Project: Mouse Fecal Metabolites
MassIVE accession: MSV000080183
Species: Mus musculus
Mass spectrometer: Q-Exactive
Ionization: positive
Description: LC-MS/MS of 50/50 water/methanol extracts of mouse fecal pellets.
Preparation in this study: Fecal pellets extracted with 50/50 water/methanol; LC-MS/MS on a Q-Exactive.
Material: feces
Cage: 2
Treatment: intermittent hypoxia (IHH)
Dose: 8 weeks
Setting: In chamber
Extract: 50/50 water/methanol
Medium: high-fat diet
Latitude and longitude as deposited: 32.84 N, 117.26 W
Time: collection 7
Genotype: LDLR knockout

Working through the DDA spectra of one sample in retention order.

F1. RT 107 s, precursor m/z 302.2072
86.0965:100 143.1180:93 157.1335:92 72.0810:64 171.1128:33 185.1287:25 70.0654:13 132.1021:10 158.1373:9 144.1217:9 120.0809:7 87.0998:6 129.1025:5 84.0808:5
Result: Likely formula C14H27N3O4 ([M+H]+, ion C14H28N3O4+).
Fragment ions: 70.0654: C4H8N+; 72.0810: C4H10N+; 84.0808: C5H10N+; 86.0965: C5H12N+; 120.0809: C8H10N+; 129.1025: C6H13N2O+; 132.1021: C6H14NO2+; 143.1180: C7H15N2O+; 157.1335: C8H17N2O+; 171.1128: C8H15N2O2+; 185.1287: C9H17N2O2+
Candidates for C14H27N3O4 [M+H]+, with the chance of each: 0.17 Ala-Val-Ile, CCC(C)C(NC(=O)C(NC(=O)C(C)N)C(C)C)C(=O)O; 0.12 Ala-Val-Leu, CC(C)CC(NC(=O)C(NC(=O)C(C)N)C(C)C)C(=O)O; 0.71 other

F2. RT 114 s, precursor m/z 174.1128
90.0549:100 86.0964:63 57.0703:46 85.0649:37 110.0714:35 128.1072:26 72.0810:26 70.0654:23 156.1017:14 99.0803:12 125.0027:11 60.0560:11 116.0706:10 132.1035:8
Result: Likely formula C8H15NO3 ([M+H]+, ion C8H16NO3+). Class: Carboxylic acids and derivatives.
Fragment ions: 57.0703: C4H9+; 70.0654: C4H8N+; 72.0810: C4H10N+; 85.0649: C5H9O+ loss of C3H7NO2; 86.0964: C5H12N+ loss of C3H4O3; 90.0549: C3H8NO2+ loss of C5H8O; 99.0803: C6H11O+ loss of C2H5NO2; 116.0706: C5H10NO2+ loss of C3H6O; 128.1072: C7H14NO+ loss of CH2O2; 156.1017: C8H14NO2+ loss of H2O

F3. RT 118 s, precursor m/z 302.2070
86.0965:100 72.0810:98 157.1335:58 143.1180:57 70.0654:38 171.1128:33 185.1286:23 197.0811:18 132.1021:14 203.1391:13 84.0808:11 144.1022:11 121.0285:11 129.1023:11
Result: Likely formula C14H27N3O4 ([M+H]+, ion C14H28N3O4+).
Fragment ions: 70.0654: C4H8N+; 72.0810: C4H10N+; 84.0808: C5H10N+; 86.0965: C5H12N+; 121.0285: C7H5O2+; 129.1023: C6H13N2O+; 132.1021: C6H14NO2+; 143.1180: C7H15N2O+; 144.1022: C7H14NO2+; 157.1335: C8H17N2O+; 171.1128: C8H15N2O2+; 185.1286: C9H17N2O2+; 203.1391: C9H19N2O3+ loss of C5H9NO
Candidates for C14H27N3O4 [M+H]+, with the chance of each: 0.08 Ala-Ile-Val, CCC(C)C(NC(=O)C(C)N)C(=O)NC(C(=O)O)C(C)C; 0.07 Ala-Val-Ile, CCC(C)C(NC(=O)C(NC(=O)C(C)N)C(C)C)C(=O)O; 0.85 other
